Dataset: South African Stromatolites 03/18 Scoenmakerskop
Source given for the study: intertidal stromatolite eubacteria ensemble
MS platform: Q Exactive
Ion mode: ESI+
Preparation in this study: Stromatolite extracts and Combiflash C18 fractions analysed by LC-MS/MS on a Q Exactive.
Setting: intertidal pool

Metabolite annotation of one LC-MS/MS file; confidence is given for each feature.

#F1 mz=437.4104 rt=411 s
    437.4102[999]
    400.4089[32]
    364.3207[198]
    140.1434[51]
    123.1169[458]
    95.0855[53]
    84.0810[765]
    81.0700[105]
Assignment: Likely formula C27H52N2O2 ([M+H]+, ion C27H53N2O2+). Confidence 0.87.
Assigned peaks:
m/z 437.4102 C27H53N2O2+ precursor
m/z 364.3207 C23H42NO2+ loss of C4H11N
m/z 140.1434 C9H18N+
m/z 123.1169 C9H15+
m/z 95.0855 C7H11+
m/z 84.0810 C5H10N+
m/z 81.0700 C6H9+
Structure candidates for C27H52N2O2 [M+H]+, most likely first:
CCCCCCCCCCCCCCCCC(=O)C(=O)NC1CC(C)(C)NC(C)(C)C1 (in silico), p=0.13
CCCCCCC(O)CC=CCCCCCCCC(=O)NC1CC(C)(C)NC(C)(C)C1 (in silico), p=0.07
something else, p=0.80

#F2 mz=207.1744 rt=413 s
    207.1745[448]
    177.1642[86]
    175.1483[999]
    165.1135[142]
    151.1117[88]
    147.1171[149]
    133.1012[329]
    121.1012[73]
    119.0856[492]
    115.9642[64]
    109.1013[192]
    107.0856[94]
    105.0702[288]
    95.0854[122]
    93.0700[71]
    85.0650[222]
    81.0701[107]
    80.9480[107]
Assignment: The ion is C14H23O+. Confidence 0.99.
Assigned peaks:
m/z 207.1745 C14H23O+ precursor
m/z 177.1642 C13H21+ loss of CH2O
m/z 175.1483 C13H19+ loss of CH4O
m/z 151.1117 C10H15O+ loss of C4H8
m/z 147.1171 C11H15+ loss of C3H8O
m/z 133.1012 C10H13+ loss of C4H10O
m/z 119.0856 C9H11+ loss of C5H12O
m/z 109.1013 C8H13+ loss of C6H10O
m/z 107.0856 C8H11+
m/z 105.0702 C8H9+
m/z 95.0854 C7H11+
m/z 93.0700 C7H9+
m/z 85.0650 C5H9O+
m/z 81.0701 C6H9+

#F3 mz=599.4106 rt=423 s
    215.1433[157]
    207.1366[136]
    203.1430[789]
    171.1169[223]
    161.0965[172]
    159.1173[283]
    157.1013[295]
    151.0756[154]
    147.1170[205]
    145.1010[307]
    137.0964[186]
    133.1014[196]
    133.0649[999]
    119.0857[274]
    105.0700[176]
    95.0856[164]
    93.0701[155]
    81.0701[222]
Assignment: The ion is C40H55O4+. Likely class: Prenol lipids. Confidence 1.00.
Assigned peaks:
m/z 215.1433 C15H19O+
m/z 203.1430 C14H19O+
m/z 171.1169 C13H15+
m/z 161.0965 C11H13O+
m/z 159.1173 C12H15+
m/z 157.1013 C12H13+
m/z 151.0756 C9H11O2+
m/z 147.1170 C11H15+
m/z 145.1010 C11H13+
m/z 137.0964 C9H13O+
m/z 133.1014 C10H13+
m/z 133.0649 C9H9O+
m/z 119.0857 C9H11+
m/z 105.0700 C8H9+
m/z 95.0856 C7H11+
m/z 93.0701 C7H9+
m/z 81.0701 C6H9+

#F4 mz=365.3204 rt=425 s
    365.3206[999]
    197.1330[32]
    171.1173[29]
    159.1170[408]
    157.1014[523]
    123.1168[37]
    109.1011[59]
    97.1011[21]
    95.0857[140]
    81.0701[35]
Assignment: Ion formula probably C27H41+. Confidence 0.78.
Assigned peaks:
m/z 365.3206 C27H41+ precursor
m/z 197.1330 C15H17+
m/z 171.1173 C13H15+
m/z 159.1170 C12H15+
m/z 157.1014 C12H13+
m/z 123.1168 C9H15+
m/z 109.1011 C8H13+
m/z 97.1011 C7H13+
m/z 95.0857 C7H11+
m/z 81.0701 C6H9+

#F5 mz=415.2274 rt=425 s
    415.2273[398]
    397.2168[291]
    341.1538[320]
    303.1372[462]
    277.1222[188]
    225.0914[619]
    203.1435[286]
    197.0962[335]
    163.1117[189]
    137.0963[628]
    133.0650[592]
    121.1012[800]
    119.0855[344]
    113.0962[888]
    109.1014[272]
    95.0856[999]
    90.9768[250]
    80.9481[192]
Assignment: Precursor ion composition C28H31O3+; no structure assigned.
Assigned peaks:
m/z 415.2273 C28H31O3+ precursor
m/z 397.2168 C28H29O2+ loss of H2O
m/z 341.1538 C24H21O2+ loss of C4H10O
m/z 303.1372 C21H19O2+
m/z 277.1222 C19H17O2+
m/z 225.0914 C15H13O2+
m/z 203.1435 C14H19O+
m/z 197.0962 C14H13O+
m/z 163.1117 C11H15O+
m/z 137.0963 C9H13O+
m/z 133.0650 C9H9O+
m/z 119.0855 C9H11+
m/z 113.0962 C7H13O+
m/z 109.1014 C8H13+
m/z 95.0856 C7H11+

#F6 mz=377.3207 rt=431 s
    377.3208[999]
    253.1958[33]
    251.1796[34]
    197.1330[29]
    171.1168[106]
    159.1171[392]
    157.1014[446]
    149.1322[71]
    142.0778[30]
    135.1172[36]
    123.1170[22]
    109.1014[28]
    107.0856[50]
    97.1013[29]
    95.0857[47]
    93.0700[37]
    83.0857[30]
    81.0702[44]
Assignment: The ion is C28H41+. Confidence 0.99.
Assigned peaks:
m/z 377.3208 C28H41+ precursor
m/z 253.1958 C19H25+
m/z 251.1796 C19H23+
m/z 197.1330 C15H17+
m/z 171.1168 C13H15+
m/z 159.1171 C12H15+
m/z 157.1014 C12H13+
m/z 149.1322 C11H17+
m/z 135.1172 C10H15+
m/z 123.1170 C9H15+
m/z 109.1014 C8H13+
m/z 107.0856 C8H11+
m/z 97.1013 C7H13+
m/z 95.0857 C7H11+
m/z 93.0700 C7H9+
m/z 83.0857 C6H11+
m/z 81.0702 C6H9+
Structure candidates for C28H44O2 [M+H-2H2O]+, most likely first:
CC1=C(C=CC2=CCCC3(C)C2CCC3C(C)C=CC(C)C(C)C)CC(O)CC1O, p=0.06
CC(C)C(C)C=CC(C)C1CCC2C3=C(CCC21C)C1(C)CCC(O)CC1(O)C=C3 (in silico), p=0.05
something else, p=0.89

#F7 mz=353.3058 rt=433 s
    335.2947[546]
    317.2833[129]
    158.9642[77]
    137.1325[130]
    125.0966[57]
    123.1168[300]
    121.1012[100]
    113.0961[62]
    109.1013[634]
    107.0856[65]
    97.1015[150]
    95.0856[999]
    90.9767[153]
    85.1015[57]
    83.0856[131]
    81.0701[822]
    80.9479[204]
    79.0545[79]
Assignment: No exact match. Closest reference: FA 20:2 ([M+H]+ 309.2788), shifted by +44.0262 (+C2H4O). Formula C22H40O3, [M+H]+. Treat the relationship as a lead only.
Assigned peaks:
m/z 335.2947 C22H39O2+ loss of H2O
m/z 317.2833 C22H37O+ loss of 2 H2O
m/z 137.1325 C10H17+
m/z 125.0966 C8H13O+
m/z 123.1168 C9H15+
m/z 109.1013 C8H13+
m/z 107.0856 C8H11+
m/z 97.1015 C7H13+
m/z 95.0856 C7H11+
m/z 85.1015 C6H13+
m/z 83.0856 C6H11+
m/z 81.0701 C6H9+
m/z 79.0545 C6H7+

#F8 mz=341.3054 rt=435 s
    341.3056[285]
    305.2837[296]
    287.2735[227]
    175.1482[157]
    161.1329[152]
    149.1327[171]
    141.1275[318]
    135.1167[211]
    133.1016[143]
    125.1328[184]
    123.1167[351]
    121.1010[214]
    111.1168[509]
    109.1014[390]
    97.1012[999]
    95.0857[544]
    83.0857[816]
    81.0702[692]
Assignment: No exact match. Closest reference: Lactobacillic acid, CCCCCCC1CC1CCCCCCCCCC(=O)O ([M+H]+ 297.2788), shifted by +44.0262 (+C2H4O). Likely C21H40O3, observed as [M+H]+. The formula is firmer than the structure.
Assigned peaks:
m/z 341.3056 C21H41O3+ precursor
m/z 305.2837 C21H37O+ loss of 2 H2O
m/z 149.1327 C11H17+
m/z 141.1275 C9H17O+
m/z 135.1167 C10H15+
m/z 125.1328 C9H17+
m/z 123.1167 C9H15+
m/z 111.1168 C8H15+
m/z 109.1014 C8H13+
m/z 97.1012 C7H13+
m/z 95.0857 C7H11+
m/z 83.0857 C6H11+
m/z 81.0702 C6H9+

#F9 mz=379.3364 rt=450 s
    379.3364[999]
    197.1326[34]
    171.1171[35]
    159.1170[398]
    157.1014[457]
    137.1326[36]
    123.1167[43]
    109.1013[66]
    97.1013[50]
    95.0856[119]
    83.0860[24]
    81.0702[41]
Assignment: Ion formula probably C28H43+. Confidence 0.77.
Assigned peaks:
m/z 379.3364 C28H43+ precursor
m/z 197.1326 C15H17+
m/z 171.1171 C13H15+
m/z 159.1170 C12H15+
m/z 157.1014 C12H13+
m/z 137.1326 C10H17+
m/z 123.1167 C9H15+
m/z 109.1013 C8H13+
m/z 97.1013 C7H13+
m/z 95.0856 C7H11+
m/z 83.0860 C6H11+
m/z 81.0702 C6H9+
Structure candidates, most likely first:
Cc1c2c(cc3c1CCC1(C)C3CCC1C(C)CCC(C)C(C)C)CC(O)CC2 as [M+H-H2O]+, p=0.07
Cc1c2c(cc3c1CCC1(C)C3CCC1C(C)CCC(C)C(C)C)CCC=C2 as [M+H]+, p=0.06
something else, p=0.87

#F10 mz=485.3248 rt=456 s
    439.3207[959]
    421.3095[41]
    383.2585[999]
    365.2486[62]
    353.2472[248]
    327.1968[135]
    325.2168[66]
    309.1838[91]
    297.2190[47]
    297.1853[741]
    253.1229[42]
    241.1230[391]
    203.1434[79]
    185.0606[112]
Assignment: Likely formula C30H44O5 ([M+H]+, ion C30H45O5+). Confidence 0.96.
Assigned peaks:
m/z 439.3207 C29H43O3+ loss of CH2O2
m/z 421.3095 C29H41O2+ loss of CH2O2 + H2O
m/z 383.2585 C25H35O3+
m/z 365.2486 C25H33O2+
m/z 353.2472 C24H33O2+
m/z 327.1968 C21H27O3+
m/z 325.2168 C22H29O2+
m/z 297.1853 C20H25O2+
m/z 253.1229 C17H17O2+
m/z 241.1230 C16H17O2+
m/z 203.1434 C14H19O+
m/z 185.0606 C12H9O2+

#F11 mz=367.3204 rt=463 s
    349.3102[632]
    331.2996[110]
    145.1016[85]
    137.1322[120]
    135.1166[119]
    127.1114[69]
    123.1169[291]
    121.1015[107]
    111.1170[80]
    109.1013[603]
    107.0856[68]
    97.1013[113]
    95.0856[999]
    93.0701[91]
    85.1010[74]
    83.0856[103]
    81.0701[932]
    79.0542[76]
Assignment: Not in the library, but it fragments like FA 20:2 offset by +58.0419 = +C3H6O. That gives C23H42O3 ([M+H]+). The scaffold is a hypothesis.
Assigned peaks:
m/z 349.3102 C23H41O2+ loss of H2O
m/z 331.2996 C23H39O+ loss of 2 H2O
m/z 137.1322 C10H17+
m/z 135.1166 C10H15+
m/z 123.1169 C9H15+
m/z 111.1170 C8H15+
m/z 109.1013 C8H13+
m/z 107.0856 C8H11+
m/z 97.1013 C7H13+
m/z 95.0856 C7H11+
m/z 93.0701 C7H9+
m/z 85.1010 C6H13+
m/z 83.0856 C6H11+
m/z 81.0701 C6H9+
m/z 79.0542 C6H7+

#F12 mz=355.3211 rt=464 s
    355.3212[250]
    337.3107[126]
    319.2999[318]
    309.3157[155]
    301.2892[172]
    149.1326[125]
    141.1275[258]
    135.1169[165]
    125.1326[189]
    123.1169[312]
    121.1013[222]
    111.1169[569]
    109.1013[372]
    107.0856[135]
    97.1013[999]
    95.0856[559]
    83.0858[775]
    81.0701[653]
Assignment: Level 3: related to the [M+H]+ ion of Lactobacillic acid, CCCCCCC1CC1CCCCCCCCCC(=O)O, with +C3H6O (+58.0419 Da). Formula C22H42O3, [M+H]+. The formula is firmer than the structure.
Assigned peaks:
m/z 355.3212 C22H43O3+ precursor
m/z 337.3107 C22H41O2+ loss of H2O
m/z 319.2999 C22H39O+ loss of 2 H2O
m/z 149.1326 C11H17+
m/z 141.1275 C9H17O+
m/z 135.1169 C10H15+
m/z 125.1326 C9H17+
m/z 123.1169 C9H15+
m/z 111.1169 C8H15+
m/z 109.1013 C8H13+
m/z 107.0856 C8H11+
m/z 97.1013 C7H13+
m/z 95.0856 C7H11+
m/z 83.0858 C6H11+
m/z 81.0701 C6H9+

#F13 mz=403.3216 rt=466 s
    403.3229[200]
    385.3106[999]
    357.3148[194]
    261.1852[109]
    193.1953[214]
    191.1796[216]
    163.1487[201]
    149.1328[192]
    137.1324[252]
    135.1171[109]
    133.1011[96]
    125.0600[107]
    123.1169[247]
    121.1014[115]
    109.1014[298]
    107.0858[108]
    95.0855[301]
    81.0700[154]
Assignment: The ion is C26H43O3+. Confidence 1.00.
Assigned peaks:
m/z 403.3229 C26H43O3+ precursor
m/z 385.3106 C26H41O2+ loss of H2O
m/z 357.3148 C25H41O+ loss of CH2O2
m/z 261.1852 C17H25O2+
m/z 193.1953 C14H25+
m/z 191.1796 C14H23+
m/z 163.1487 C12H19+
m/z 149.1328 C11H17+
m/z 137.1324 C10H17+
m/z 135.1171 C10H15+
m/z 133.1011 C10H13+
m/z 125.0600 C7H9O2+
m/z 123.1169 C9H15+
m/z 109.1014 C8H13+
m/z 107.0858 C8H11+
m/z 95.0855 C7H11+
m/z 81.0700 C6H9+

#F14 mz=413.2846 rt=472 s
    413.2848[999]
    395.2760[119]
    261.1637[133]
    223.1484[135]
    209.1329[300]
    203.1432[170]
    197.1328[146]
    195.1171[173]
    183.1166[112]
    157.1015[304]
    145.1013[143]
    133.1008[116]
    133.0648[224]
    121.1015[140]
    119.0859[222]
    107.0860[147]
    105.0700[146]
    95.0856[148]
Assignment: Ion formula probably C30H37O+. This ion alone may not settle the call. Confidence 0.77.
Assigned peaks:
m/z 413.2848 C30H37O+ precursor
m/z 261.1637 C20H21+
m/z 223.1484 C17H19+
m/z 209.1329 C16H17+
m/z 203.1432 C14H19O+
m/z 197.1328 C15H17+
m/z 195.1171 C15H15+
m/z 183.1166 C14H15+
m/z 157.1015 C12H13+
m/z 145.1013 C11H13+
m/z 133.1008 C10H13+
m/z 133.0648 C9H9O+
m/z 119.0859 C9H11+
m/z 107.0860 C8H11+
m/z 105.0700 C8H9+
m/z 95.0856 C7H11+

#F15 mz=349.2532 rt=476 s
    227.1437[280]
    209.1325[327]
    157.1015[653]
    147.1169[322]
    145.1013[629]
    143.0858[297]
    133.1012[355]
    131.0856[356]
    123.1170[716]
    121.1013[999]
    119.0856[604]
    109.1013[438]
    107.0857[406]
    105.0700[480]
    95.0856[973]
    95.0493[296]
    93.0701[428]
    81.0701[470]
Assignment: The ion is C25H33O+. Confidence 0.91.
Assigned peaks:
m/z 227.1437 C16H19O+
m/z 209.1325 C16H17+
m/z 157.1015 C12H13+
m/z 147.1169 C11H15+
m/z 145.1013 C11H13+
m/z 143.0858 C11H11+
m/z 133.1012 C10H13+
m/z 131.0856 C10H11+
m/z 123.1170 C9H15+
m/z 119.0856 C9H11+
m/z 109.1013 C8H13+
m/z 107.0857 C8H11+
m/z 105.0700 C8H9+
m/z 95.0856 C7H11+
m/z 95.0493 C6H7O+
m/z 93.0701 C7H9+
m/z 81.0701 C6H9+

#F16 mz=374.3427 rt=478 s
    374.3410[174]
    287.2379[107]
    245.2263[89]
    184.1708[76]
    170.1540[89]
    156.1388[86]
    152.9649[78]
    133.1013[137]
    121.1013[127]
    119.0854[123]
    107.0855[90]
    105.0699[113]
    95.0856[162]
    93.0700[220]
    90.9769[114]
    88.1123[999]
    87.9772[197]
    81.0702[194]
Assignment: Likely formula C25H43NO ([M+H]+, ion C25H44NO+). Likely class: Fatty Acyls. Confidence 0.91.
Assigned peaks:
m/z 374.3410 C25H44NO+ precursor
m/z 287.2379 C20H31O+ loss of C5H13N
m/z 245.2263 C18H29+
m/z 184.1708 C11H22NO+
m/z 170.1540 C10H20NO+
m/z 156.1388 C9H18NO+
m/z 133.1013 C10H13+
m/z 119.0854 C9H11+
m/z 107.0855 C8H11+
m/z 105.0699 C8H9+
m/z 95.0856 C7H11+
m/z 93.0700 C7H9+
m/z 88.1123 C5H14N+
m/z 81.0702 C6H9+
Structure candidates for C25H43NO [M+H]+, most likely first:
CCCCC=CCC=CCC=CCC=CCCCCC(=O)NCCCCC (in silico), p=0.17
something else, p=0.83

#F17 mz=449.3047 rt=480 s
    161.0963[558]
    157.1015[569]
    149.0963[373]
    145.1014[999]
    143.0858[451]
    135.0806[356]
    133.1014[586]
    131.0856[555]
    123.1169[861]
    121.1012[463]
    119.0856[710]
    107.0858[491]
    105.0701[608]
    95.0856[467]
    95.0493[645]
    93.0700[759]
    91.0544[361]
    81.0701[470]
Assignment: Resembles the [M+H-H2O]+ spectrum of enoxolone (CC1(C(=O)O)CCC2(C)CCC3(C)C(=CC(=O)C4C5(C)CCC(O)C(C)(C)C5CCC43C)C2C1, m/z 453.3363); the precursor differs by -H4. Ion formula C30H41O3+. Treat the relationship as a lead only.
Assigned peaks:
m/z 161.0963 C11H13O+
m/z 157.1015 C12H13+
m/z 149.0963 C10H13O+
m/z 145.1014 C11H13+
m/z 143.0858 C11H11+
m/z 135.0806 C9H11O+
m/z 133.1014 C10H13+
m/z 131.0856 C10H11+
m/z 123.1169 C9H15+
m/z 119.0856 C9H11+
m/z 107.0858 C8H11+
m/z 105.0701 C8H9+
m/z 95.0856 C7H11+
m/z 95.0493 C6H7O+
m/z 93.0700 C7H9+
m/z 91.0544 C7H7+
m/z 81.0701 C6H9+

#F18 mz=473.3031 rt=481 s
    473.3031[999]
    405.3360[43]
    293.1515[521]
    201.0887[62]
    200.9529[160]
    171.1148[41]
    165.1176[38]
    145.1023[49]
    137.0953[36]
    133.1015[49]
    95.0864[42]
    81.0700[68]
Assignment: The ion is C30H42NaO3+. This ion alone may not settle the call. Confidence 0.94.
Assigned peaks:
m/z 473.3031 C30H42NaO3+ precursor
m/z 293.1515 C18H22NaO2+
m/z 201.0887 C11H14NaO2+
m/z 145.1023 C11H13+
m/z 137.0953 C9H13O+
m/z 133.1015 C10H13+
m/z 95.0864 C7H11+
m/z 81.0700 C6H9+

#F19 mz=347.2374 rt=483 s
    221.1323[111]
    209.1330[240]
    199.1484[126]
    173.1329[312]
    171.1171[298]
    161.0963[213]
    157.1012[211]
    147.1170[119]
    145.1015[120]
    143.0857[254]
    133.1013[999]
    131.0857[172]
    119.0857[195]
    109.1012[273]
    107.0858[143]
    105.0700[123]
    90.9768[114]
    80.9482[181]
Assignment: Ion formula probably C25H31O+. This ion alone may not settle the call. Confidence 0.58.
Assigned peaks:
m/z 221.1323 C17H17+
m/z 209.1330 C16H17+
m/z 199.1484 C15H19+
m/z 173.1329 C13H17+
m/z 171.1171 C13H15+
m/z 161.0963 C11H13O+
m/z 157.1012 C12H13+
m/z 147.1170 C11H15+
m/z 145.1015 C11H13+
m/z 143.0857 C11H11+
m/z 133.1013 C10H13+
m/z 131.0857 C10H11+
m/z 119.0857 C9H11+
m/z 109.1012 C8H13+
m/z 107.0858 C8H11+
m/z 105.0700 C8H9+

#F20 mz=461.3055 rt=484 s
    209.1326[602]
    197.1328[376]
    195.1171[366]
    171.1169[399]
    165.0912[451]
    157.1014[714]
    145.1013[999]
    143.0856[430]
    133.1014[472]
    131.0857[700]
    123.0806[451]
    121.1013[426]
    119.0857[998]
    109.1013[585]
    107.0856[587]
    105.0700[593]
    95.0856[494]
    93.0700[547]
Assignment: Ion formula probably C31H41O3+. Confidence 0.57.
Assigned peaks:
m/z 209.1326 C16H17+
m/z 197.1328 C15H17+
m/z 195.1171 C15H15+
m/z 171.1169 C13H15+
m/z 165.0912 C10H13O2+
m/z 157.1014 C12H13+
m/z 145.1013 C11H13+
m/z 143.0856 C11H11+
m/z 133.1014 C10H13+
m/z 131.0857 C10H11+
m/z 123.0806 C8H11O+
m/z 119.0857 C9H11+
m/z 109.1013 C8H13+
m/z 107.0856 C8H11+
m/z 105.0700 C8H9+
m/z 95.0856 C7H11+
m/z 93.0700 C7H9+

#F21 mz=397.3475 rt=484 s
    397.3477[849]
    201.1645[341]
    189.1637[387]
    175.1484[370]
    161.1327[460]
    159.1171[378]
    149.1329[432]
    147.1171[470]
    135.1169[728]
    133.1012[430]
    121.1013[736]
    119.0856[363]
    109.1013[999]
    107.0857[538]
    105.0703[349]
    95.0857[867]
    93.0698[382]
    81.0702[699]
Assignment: The ion is C28H45O+. Likely class: Steroids and steroid derivatives. Confidence 1.00.
Assigned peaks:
m/z 397.3477 C28H45O+ precursor
m/z 201.1645 C15H21+
m/z 189.1637 C14H21+
m/z 175.1484 C13H19+
m/z 161.1327 C12H17+
m/z 159.1171 C12H15+
m/z 149.1329 C11H17+
m/z 147.1171 C11H15+
m/z 135.1169 C10H15+
m/z 133.1012 C10H13+
m/z 119.0856 C9H11+
m/z 109.1013 C8H13+
m/z 107.0857 C8H11+
m/z 105.0703 C8H9+
m/z 95.0857 C7H11+
m/z 93.0698 C7H9+
m/z 81.0702 C6H9+
Structure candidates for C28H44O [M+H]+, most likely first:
ergosta-5,7,24(28)-trien-3beta-ol, C=C(CCC(C)C1CCC2C3=CC=C4CC(O)CCC4(C)C3CCC21C)C(C)C, p=0.08
Vitamin D2, C=C1CCC(O)CC1=CC=C1CCCC2(C)C1CCC2C(C)C=CC(C)C(C)C, p=0.05
something else, p=0.87

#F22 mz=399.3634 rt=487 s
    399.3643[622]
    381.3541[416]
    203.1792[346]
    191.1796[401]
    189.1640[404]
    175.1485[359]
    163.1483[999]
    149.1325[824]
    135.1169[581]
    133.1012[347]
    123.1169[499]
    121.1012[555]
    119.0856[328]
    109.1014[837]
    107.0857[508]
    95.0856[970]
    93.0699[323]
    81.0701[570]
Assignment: Likely formula C28H46O ([M+H]+, ion C28H47O+). Confidence 0.78.
Assigned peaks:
m/z 399.3643 C28H47O+ precursor
m/z 203.1792 C15H23+
m/z 191.1796 C14H23+
m/z 189.1640 C14H21+
m/z 175.1485 C13H19+
m/z 163.1483 C12H19+
m/z 149.1325 C11H17+
m/z 135.1169 C10H15+
m/z 133.1012 C10H13+
m/z 123.1169 C9H15+
m/z 119.0856 C9H11+
m/z 109.1014 C8H13+
m/z 107.0857 C8H11+
m/z 95.0856 C7H11+
m/z 93.0699 C7H9+
m/z 81.0701 C6H9+

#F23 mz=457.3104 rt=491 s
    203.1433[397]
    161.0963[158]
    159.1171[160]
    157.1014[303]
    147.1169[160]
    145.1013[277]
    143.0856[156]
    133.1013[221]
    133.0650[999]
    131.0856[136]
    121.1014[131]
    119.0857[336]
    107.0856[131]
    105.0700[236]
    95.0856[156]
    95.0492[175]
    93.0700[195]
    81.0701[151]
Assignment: Likely formula C32H40O2 ([M+H]+, ion C32H41O2+). Likely class: Prenol lipids. Confidence 0.94.
Assigned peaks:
m/z 203.1433 C14H19O+
m/z 161.0963 C11H13O+
m/z 159.1171 C12H15+
m/z 157.1014 C12H13+
m/z 147.1169 C11H15+
m/z 145.1013 C11H13+
m/z 143.0856 C11H11+
m/z 133.1013 C10H13+
m/z 133.0650 C9H9O+
m/z 131.0856 C10H11+
m/z 119.0857 C9H11+
m/z 107.0856 C8H11+
m/z 105.0700 C8H9+
m/z 95.0856 C7H11+
m/z 95.0492 C6H7O+
m/z 93.0700 C7H9+
m/z 81.0701 C6H9+
Structure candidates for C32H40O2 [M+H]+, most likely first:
CC(C=CC=C(C)C=CC=O)=CC=CC=C(C)C=CC=C(C)C=CC1=C(C)C(=O)CCC1(C)C (in silico), p=0.21
something else, p=0.79

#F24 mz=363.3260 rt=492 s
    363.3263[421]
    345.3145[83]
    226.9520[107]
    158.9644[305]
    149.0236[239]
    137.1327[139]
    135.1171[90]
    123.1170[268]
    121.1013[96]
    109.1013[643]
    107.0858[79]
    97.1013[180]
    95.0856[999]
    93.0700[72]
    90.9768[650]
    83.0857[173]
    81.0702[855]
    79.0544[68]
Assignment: The ion is C24H43O2+. Likely class: Fatty Acyls. Confidence 1.00.
Assigned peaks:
m/z 363.3263 C24H43O2+ precursor
m/z 345.3145 C24H41O+ loss of H2O
m/z 137.1327 C10H17+
m/z 135.1171 C10H15+
m/z 123.1170 C9H15+
m/z 109.1013 C8H13+
m/z 107.0858 C8H11+
m/z 97.1013 C7H13+
m/z 95.0856 C7H11+
m/z 93.0700 C7H9+
m/z 83.0857 C6H11+
m/z 81.0702 C6H9+
m/z 79.0544 C6H7+

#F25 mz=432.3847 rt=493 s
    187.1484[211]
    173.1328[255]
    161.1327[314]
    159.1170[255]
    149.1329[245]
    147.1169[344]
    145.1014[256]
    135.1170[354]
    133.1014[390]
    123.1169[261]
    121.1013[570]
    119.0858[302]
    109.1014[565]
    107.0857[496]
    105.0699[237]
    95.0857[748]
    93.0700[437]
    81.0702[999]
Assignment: The ion is C28H50NO2+. Confidence 0.93.
Assigned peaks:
m/z 187.1484 C14H19+
m/z 173.1328 C13H17+
m/z 161.1327 C12H17+
m/z 159.1170 C12H15+
m/z 149.1329 C11H17+
m/z 147.1169 C11H15+
m/z 145.1014 C11H13+
m/z 135.1170 C10H15+
m/z 133.1014 C10H13+
m/z 123.1169 C9H15+
m/z 119.0858 C9H11+
m/z 109.1014 C8H13+
m/z 107.0857 C8H11+
m/z 105.0699 C8H9+
m/z 95.0857 C7H11+
m/z 93.0700 C7H9+
m/z 81.0702 C6H9+

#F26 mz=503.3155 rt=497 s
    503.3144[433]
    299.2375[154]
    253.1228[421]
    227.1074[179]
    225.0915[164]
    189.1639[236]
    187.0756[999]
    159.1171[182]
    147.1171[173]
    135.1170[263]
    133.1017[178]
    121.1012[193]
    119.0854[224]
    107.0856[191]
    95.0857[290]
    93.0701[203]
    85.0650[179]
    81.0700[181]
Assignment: Precursor ion composition C33H43O4+; no structure assigned.
Assigned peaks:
m/z 503.3144 C33H43O4+ precursor
m/z 299.2375 C21H31O+
m/z 253.1228 C17H17O2+
m/z 227.1074 C15H15O2+
m/z 225.0915 C15H13O2+
m/z 189.1639 C14H21+
m/z 187.0756 C12H11O2+
m/z 159.1171 C12H15+
m/z 147.1171 C11H15+
m/z 135.1170 C10H15+
m/z 133.1017 C10H13+
m/z 119.0854 C9H11+
m/z 107.0856 C8H11+
m/z 95.0857 C7H11+
m/z 93.0701 C7H9+
m/z 85.0650 C5H9O+
m/z 81.0700 C6H9+

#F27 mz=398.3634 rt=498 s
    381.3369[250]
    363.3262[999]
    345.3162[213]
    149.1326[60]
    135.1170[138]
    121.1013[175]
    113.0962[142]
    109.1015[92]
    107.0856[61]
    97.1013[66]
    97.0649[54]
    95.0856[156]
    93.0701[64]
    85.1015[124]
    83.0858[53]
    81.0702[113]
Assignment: The ion is C24H48NO3+. Confidence 1.00.
Assigned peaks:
m/z 381.3369 C24H45O3+ loss of NH3
m/z 363.3262 C24H43O2+ loss of H2O + NH3
m/z 345.3162 C24H41O+ loss of 2 H2O + NH3
m/z 149.1326 C11H17+
m/z 135.1170 C10H15+
m/z 113.0962 C7H13O+
m/z 109.1015 C8H13+
m/z 107.0856 C8H11+
m/z 97.1013 C7H13+
m/z 97.0649 C6H9O+
m/z 95.0856 C7H11+
m/z 93.0701 C7H9+
m/z 85.1015 C6H13+
m/z 83.0858 C6H11+
m/z 81.0702 C6H9+

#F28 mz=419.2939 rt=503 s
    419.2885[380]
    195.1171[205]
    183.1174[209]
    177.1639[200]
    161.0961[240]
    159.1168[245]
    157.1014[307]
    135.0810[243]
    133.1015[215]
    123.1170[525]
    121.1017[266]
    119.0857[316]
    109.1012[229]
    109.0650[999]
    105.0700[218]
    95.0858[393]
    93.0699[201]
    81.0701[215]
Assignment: The ion is C29H39O2+. Confidence 0.96.
Assigned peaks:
m/z 195.1171 C15H15+
m/z 183.1174 C14H15+
m/z 177.1639 C13H21+
m/z 161.0961 C11H13O+
m/z 159.1168 C12H15+
m/z 157.1014 C12H13+
m/z 135.0810 C9H11O+
m/z 133.1015 C10H13+
m/z 123.1170 C9H15+
m/z 119.0857 C9H11+
m/z 109.1012 C8H13+
m/z 109.0650 C7H9O+
m/z 105.0700 C8H9+
m/z 95.0858 C7H11+
m/z 93.0699 C7H9+
m/z 81.0701 C6H9+

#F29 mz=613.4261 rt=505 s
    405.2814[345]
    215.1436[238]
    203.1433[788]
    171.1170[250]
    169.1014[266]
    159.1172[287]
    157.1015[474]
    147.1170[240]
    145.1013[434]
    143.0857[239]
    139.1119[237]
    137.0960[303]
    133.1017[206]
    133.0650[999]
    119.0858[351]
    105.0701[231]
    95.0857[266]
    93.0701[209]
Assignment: Ion formula probably C41H57O4+. Likely class: Prenol lipids. Confidence 0.80.
Assigned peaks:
m/z 215.1436 C15H19O+
m/z 203.1433 C14H19O+
m/z 171.1170 C13H15+
m/z 169.1014 C13H13+
m/z 159.1172 C12H15+
m/z 157.1015 C12H13+
m/z 147.1170 C11H15+
m/z 145.1013 C11H13+
m/z 143.0857 C11H11+
m/z 139.1119 C9H15O+
m/z 137.0960 C9H13O+
m/z 133.1017 C10H13+
m/z 133.0650 C9H9O+
m/z 119.0858 C9H11+
m/z 105.0701 C8H9+
m/z 95.0857 C7H11+
m/z 93.0701 C7H9+
